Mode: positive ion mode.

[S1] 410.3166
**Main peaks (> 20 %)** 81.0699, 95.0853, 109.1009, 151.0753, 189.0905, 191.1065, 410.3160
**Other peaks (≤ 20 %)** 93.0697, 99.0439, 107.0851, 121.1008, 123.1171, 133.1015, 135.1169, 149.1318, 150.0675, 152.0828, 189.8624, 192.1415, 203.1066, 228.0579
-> Level 4: C28H42O2+. Elutes at 7.4 min.
Annotated peaks: 81.0699 C6H9+; 93.0697 C7H9+; 95.0853 C7H11+; 99.0439 C5H7O2+; 107.0851 C8H11+; 109.1009 C8H13+; 121.1008 C9H13+; 123.1171 C9H15+; 133.1015 C10H13+; 135.1169 C10H15+; 149.1318 C11H17+; 151.0753 C9H11O2+; 189.0905 C12H13O2+; 191.1065 C12H15O2+; 203.1066 C13H15O2+; 410.3160 precursor

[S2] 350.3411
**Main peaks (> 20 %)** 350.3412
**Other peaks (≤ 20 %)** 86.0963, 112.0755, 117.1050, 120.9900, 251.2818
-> The ion is C23H44NO+. Elutes at 7.4 min.
Annotated peaks: 86.0963 C5H12N+; 112.0755 C6H10NO+; 350.3412 precursor

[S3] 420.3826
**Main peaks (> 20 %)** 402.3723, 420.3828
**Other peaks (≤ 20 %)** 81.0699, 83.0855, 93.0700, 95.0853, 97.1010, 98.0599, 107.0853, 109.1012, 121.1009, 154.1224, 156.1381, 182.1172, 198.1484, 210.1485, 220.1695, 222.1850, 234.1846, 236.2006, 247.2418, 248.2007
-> The ion is C27H50NO2+. Elutes at 7.6 min.
Annotated peaks: 81.0699 C6H9+; 83.0855 C6H11+; 93.0700 C7H9+; 95.0853 C7H11+; 97.1010 C7H13+; 98.0599 C5H8NO+; 107.0853 C8H11+; 109.1012 C8H13+; 121.1009 C9H13+; 154.1224 C9H16NO+; 156.1381 C9H18NO+; 182.1172 C10H16NO2+; 198.1484 C11H20NO2+; 210.1485 C12H20NO2+; 220.1695 C14H22NO+; 222.1850 C14H24NO+ (loss of C13H26O); 234.1846 C15H24NO+ (loss of C12H26O); 236.2006 C15H26NO+ (loss of C12H24O); 247.2418 C18H31+ (loss of C9H19NO2); 248.2007 C16H26NO+ (loss of C11H24O); 402.3723 C27H48NO+ (loss of H2O); 420.3828 precursor

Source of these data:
Organism: Homo sapiens
Mass spectrometer: Q Exactive
Method: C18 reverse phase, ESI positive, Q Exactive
Extract: methanol-water (1:1)
Clinical group: no disease reported
Material: tooth powder
Project: phase2 1000 teeth
Tags: Teeth, Stains
